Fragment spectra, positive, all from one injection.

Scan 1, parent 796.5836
MAJOR, >25%: [575.508 [C37H67O4+], 655.563]
MODERATE, 5-25%: [191.070 [C11H11O3+], 467.404, 533.424 [C33H57O5+], 551.496, 641.478, 701.535, 761.615, 778.608, 778.638, 779.549, 779.617]
MINOR, <5%: [184.072, 463.308, 505.362, 523.364, 523.469 [C33H63O4+], 549.485, 551.522 [C39H67O+], 561.439, 561.452 [C35H61O5+], 571.471, 577.519 [C37H69O4+], 603.527, 637.497 [C38H70O5P+ (C7H13NO3 lost)], 729.571, 779.584]
phosphatidylethanolamine; PE 40:4; C45H82NO8P; [M+H]+. Only the total of carbons and double bonds is known. Observed at 7.3 min.

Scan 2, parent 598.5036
MAJOR, >25%: [598.504 [C35H68NO6+ precursor]]
MODERATE, 5-25%: [299.223 [C17H31O4+], 325.237 [C19H33O4+], 327.254 [C19H35O4+], 353.268 [C21H37O4+], 355.285 [C21H39O4+], 381.299 [C23H41O4+], 409.333 [C25H45O4+ (C10H23NO2 lost)], 411.343, 493.426 [C31H57O4+ (C4H11NO2 lost)], 521.457 [C33H61O4+ (C2H7NO2 lost)], 563.498]
MINOR, <5%: [135.116 [C10H15+], 183.175 [C12H23O+], 209.189 [C14H25O+], 265.252 [C18H33O+], 300.258, 301.262, 338.281, 339.286, 340.290, 341.304 [C21H41O3+], 383.318 [C23H43O4+], 437.359, 465.394 [C29H53O4+ (C6H15NO2 lost)], 562.480 [C35H64NO4+ (2 H2O lost)], 581.455, 581.525]
[M+NH4]+ of TG 32:1, C35H64O6 (rule-based lipid annotation). Observed at 7.3 min.

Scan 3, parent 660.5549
MAJOR, >25%: [337.275 [C21H37O3+], 363.291 [C23H39O3+], 625.520 [C41H69O4+ (H2O + NH3 lost)], 643.530 [C41H71O5+ (NH3 lost)], 660.555 [C41H74NO5+ precursor]]
MODERATE, 5-25%: [289.253 [C20H33O+], 311.259 [C19H35O3+], 313.275 [C19H37O3+], 314.278, 315.280, 335.259 [C21H35O3+], 339.290 [C21H39O3+], 365.306 [C23H41O3+]]
MINOR, <5%: [271.243 [C20H31+], 551.482]
DG 18:2_20:3, C41H70O5, [M+NH4]+; diacylglycerol by its class-specific fragments. Observed at 7.3 min.

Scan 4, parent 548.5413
MAJOR, >25%: [236.238 [C16H30N+], 264.269 [C18H34N+], 548.541 [C36H70NO2+ precursor]]
MODERATE, 5-25%: [530.535 [C36H68NO+ (H2O lost)]]
MINOR, <5%: [224.239 [C15H30N+], 252.272, 254.251, 282.279 [C18H36NO+], 518.525, 530.514, 531.264]
ceramide; Cer 36:1;O2; C36H71NO3; [M+H-H2O]+. Observed at 7.3 min.

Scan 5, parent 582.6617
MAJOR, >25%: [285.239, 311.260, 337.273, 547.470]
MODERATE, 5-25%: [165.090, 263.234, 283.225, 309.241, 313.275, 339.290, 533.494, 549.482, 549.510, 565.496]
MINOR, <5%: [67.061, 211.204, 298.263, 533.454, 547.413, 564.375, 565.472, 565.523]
No annotation. Observed at 7.3 min.

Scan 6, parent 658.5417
MAJOR, >25%: [313.274 [C19H37O3+], 641.513 [C41H69O5+ (NH3 lost)], 658.542 [C41H72NO5+ precursor]]
MODERATE, 5-25%: [293.227 [C22H29+], 311.237 [C22H31O+], 385.274 [C25H37O3+], 623.503 [C41H67O4+ (H2O + NH3 lost)]]
MINOR, <5%: [430.377, 640.537 [C41H70NO4+ (H2O lost)]]
Level 3: DG 16:0_22:6 | C41H68O5 | [M+NH4]+. Observed at 7.3 min.

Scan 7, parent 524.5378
MAJOR, >25%: [268.300 [C18H38N+], 506.535, 524.542 [C34H70NO2+ precursor]]
MODERATE, 5-25%: [256.264 [C16H34NO+], 286.312 [C18H40NO+]]
MINOR, <5%: [507.471, 507.514 [C34H67O2+ (NH3 lost)]]
Likely formula C34H69NO2 ([M+H]+, ion C34H70NO2+). Observed at 7.4 min.
Candidates for C34H69NO2 [M+H]+, with the chance of each: N-[(2S,3R)-3-hydroxyoctadecan-2-yl]hexadecanamide, CCCCCCCCCCCCCCCC(=O)NC(C)C(O)CCCCCCCCCCCCCCC: 30%; something else: 70%

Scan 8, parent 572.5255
MAJOR, >25%: [299.259 [C18H35O3+], 313.275 [C19H37O3+], 537.488 [C34H65O4+ (H2O + NH3 lost)], 572.530 [C34H70NO5+ precursor]]
MODERATE, 5-25%: [285.243 [C17H33O3+], 327.291 [C20H39O3+], 555.498 [C34H67O5+ (NH3 lost)]]
Lipid: DG 15:0_16:0 (C34H66O5, [M+NH4]+). Observed at 7.4 min.

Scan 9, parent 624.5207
MAJOR, >25%: [327.253 [C19H35O4+], 407.315 [C25H43O4+], 519.441 [C33H59O4+ (C4H11NO2 lost)], 624.519 [C37H70NO6+ precursor]]
MODERATE, 5-25%: [353.270 [C21H37O4+], 379.285 [C23H39O4+], 547.473 [C35H63O4+ (C2H7NO2 lost)]]
MINOR, <5%: [263.238 [C18H31O+], 325.239 [C19H33O4+], 381.299 [C23H41O4+], 409.334 [C25H45O4+], 437.365 [C27H49O4+ (C10H21NO2 lost)], 589.504, 607.490 [C37H67O6+ (NH3 lost)]]
triacylglycerol; TG 34:2; C37H66O6; [M+NH4]+. Observed at 7.4 min.

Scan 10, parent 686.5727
MAJOR, >25%: [337.275 [C21H37O3+], 389.307 [C25H41O3+], 651.536 [C43H71O4+ (H2O + NH3 lost)], 669.546 [C43H73O5+ (NH3 lost)], 686.572 [C43H76NO5+ precursor]]
MODERATE, 5-25%: [297.259 [C22H33+], 315.269 [C22H35O+]]
MINOR, <5%: [217.195, 339.290 [C21H39O3+], 387.292 [C25H39O3+]]
Head-group and chain ions give diacylglycerol: DG 18:2_22:4, C43H72O5, [M+NH4]+. Observed at 7.5 min.

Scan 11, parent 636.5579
MAJOR, >25%: [337.273 [C21H37O3+], 339.288 [C21H39O3+], 601.516 [C39H69O4+ (H2O + NH3 lost)], 619.527 [C39H71O5+ (NH3 lost)]]
MODERATE, 5-25%: [245.226 [C18H29+], 263.237 [C18H31O+], 265.253 [C18H33O+], 636.555 [C39H74NO5+ precursor]]
MINOR, <5%: [527.483 [C36H63O2+ (C3H11NO3 lost)]]
Lipid: DG 18:1_18:2 (C39H70O5, [M+NH4]+). Observed at 7.5 min.

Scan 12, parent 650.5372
MAJOR, >25%: [353.268 [C21H37O4+], 379.285 [C23H39O4+], 650.534 [C39H72NO6+ precursor]]
MODERATE, 5-25%: [407.314 [C25H43O4+], 545.457 [C35H61O4+ (C4H11NO2 lost)], 573.485 [C37H65O4+ (C2H7NO2 lost)], 633.513 [C39H69O6+ (NH3 lost)]]
MINOR, <5%: [263.234, 355.282 [C21H39O4+], 377.272 [C23H37O4+], 381.299 [C23H41O4+], 433.330, 435.346 [C27H47O4+], 463.375 [C29H51O4+ (C10H21NO2 lost)], 489.388, 517.425 [C33H57O4+ (C6H15NO2 lost)], 615.503 [C39H67O5+ (H2O + NH3 lost)]]
Level 3: TG 36:3 | C39H68O6 | [M+NH4]+. Sum composition; the individual chains are not resolved. Observed at 7.5 min.

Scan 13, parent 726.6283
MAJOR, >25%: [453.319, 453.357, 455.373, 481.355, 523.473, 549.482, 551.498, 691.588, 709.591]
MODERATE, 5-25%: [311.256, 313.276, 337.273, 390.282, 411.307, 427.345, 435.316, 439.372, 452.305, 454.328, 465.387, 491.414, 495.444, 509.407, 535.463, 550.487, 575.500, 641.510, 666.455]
Not annotated. Observed at 7.5 min.

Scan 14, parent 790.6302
MAJOR, >25%: [605.549 [C39H73O4+ (C5H16NO4P lost)], 790.641 [C44H89NO8P+ precursor]]
MODERATE, 5-25%: [184.073 [C5H15NO4P+]]
MINOR, <5%: [185.077, 186.077, 491.338, 493.355, 517.353, 519.368, 573.486, 575.506, 577.513, 601.518, 755.619, 773.600]
Ion formula C44H89NO8P+; adduct and structure open. Class: Glycerophospholipids. Observed at 7.5 min.

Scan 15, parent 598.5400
MAJOR, >25%: [563.505 [C36H67O4+ (H2O + NH3 lost)]]
MODERATE, 5-25%: [299.259 [C18H35O3+], 313.275 [C19H37O3+], 325.275 [C20H37O3+], 339.291 [C21H39O3+], 598.542 [C36H72NO5+ precursor]]
MINOR, <5%: [581.514]
Likely formula C36H68O5 ([M+NH4]+, ion C36H72NO5+). Class: Glycerolipids. Observed at 7.6 min.

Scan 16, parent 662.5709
MAJOR, >25%: [337.275 [C21H37O3+], 365.306 [C23H41O3+], 627.535 [C41H71O4+ (H2O + NH3 lost)], 645.546 [C41H73O5+ (NH3 lost)], 662.571 [C41H76NO5+ precursor]]
MODERATE, 5-25%: [339.290 [C21H39O3+], 363.290 [C23H39O3+]]
MINOR, <5%: [289.253 [C20H33O+], 367.321 [C23H43O3+]]
Fragments are those of a diacylglycerol. Mass fits DG 18:2_20:2, C41H72O5, as [M+NH4]+. Observed at 7.6 min.

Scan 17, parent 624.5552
MAJOR, >25%: [325.276 [C20H37O3+], 339.291 [C21H39O3+], 589.520 [C38H69O4+ (H2O + NH3 lost)], 624.557 [C38H74NO5+ precursor]]
MODERATE, 5-25%: [327.291 [C20H39O3+], 337.276 [C21H37O3+], 607.531 [C38H71O5+ (NH3 lost)]]
Lipid: DG 35:2 (C38H70O5, [M+NH4]+). Observed at 7.7 min.

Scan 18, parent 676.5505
MAJOR, >25%: [381.301 [C23H41O4+], 676.553 [C41H74NO6+ precursor]]
MODERATE, 5-25%: [377.270 [C23H37O4+], 379.285 [C23H39O4+], 405.303 [C25H41O4+], 571.473 [C37H63O4+ (C4H11NO2 lost)], 599.506 [C39H67O4+ (C2H7NO2 lost)], 659.527 [C41H71O6+ (NH3 lost)]]
MINOR, <5%: [135.116, 237.222, 243.212 [C18H27+], 261.222 [C18H29O+], 263.235, 311.258, 407.318 [C25H43O4+], 489.396 [C31H53O4+ (C10H21NO2 lost)], 491.412, 641.514 [C41H69O5+ (H2O + NH3 lost)]]
triacylglycerol; TG 38:4; C41H70O6; [M+NH4]+. Only the total of carbons and double bonds is known. Observed at 7.7 min.

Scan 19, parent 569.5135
MAJOR, >25%: [311.259 [C19H35O3+], 312.263, 313.275 [C19H37O3+], 551.507 [C35H67O4+ (H2O lost)]]
MODERATE, 5-25%: [569.521 [C35H69O5+ precursor]]
MINOR, <5%: [240.269, 241.275]
Best ion formula, uncertain: C35H69O5+. Observed at 7.7 min.

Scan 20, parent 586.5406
MAJOR, >25%: [313.274 [C19H37O3+], 551.502 [C35H67O4+ (H2O + NH3 lost)]]
MODERATE, 5-25%: [569.515 [C35H69O5+ (NH3 lost)], 586.540 [C35H72NO5+ precursor]]
MINOR, <5%: [239.238 [C16H31O+], 257.248]
Level 3: DG 16:0_16:0 | C35H68O5 | [M+NH4]+. Observed at 7.7 min.

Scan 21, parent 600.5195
MAJOR, >25%: [327.254 [C19H35O4+], 355.286 [C21H39O4+], 495.443 [C31H59O4+ (C4H11NO2 lost)], 523.474 [C33H63O4+ (C2H7NO2 lost)], 600.519 [C35H70NO6+ precursor]]
MODERATE, 5-25%: [383.318 [C23H43O4+]]
MINOR, <5%: [211.206 [C14H27O+], 239.237, 411.350 [C25H47O4+ (C10H23NO2 lost)], 439.381 [C27H51O4+ (C8H19NO2 lost)], 467.409 [C29H55O4+ (C6H15NO2 lost)], 565.516]
Level 3: TG 32:0 | C35H66O6 | [M+NH4]+. Observed at 7.7 min.

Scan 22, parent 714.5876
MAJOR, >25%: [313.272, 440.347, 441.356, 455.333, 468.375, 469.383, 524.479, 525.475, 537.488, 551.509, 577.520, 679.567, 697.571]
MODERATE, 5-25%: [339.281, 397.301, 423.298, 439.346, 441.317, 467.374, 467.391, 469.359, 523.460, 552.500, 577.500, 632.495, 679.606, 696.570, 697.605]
No annotation. Observed at 7.7 min.

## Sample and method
Organism: Homo sapiens
This injection: material: white adipose tissue; dose: 1 uM; method: positive ion mode; time: 7 days
Study: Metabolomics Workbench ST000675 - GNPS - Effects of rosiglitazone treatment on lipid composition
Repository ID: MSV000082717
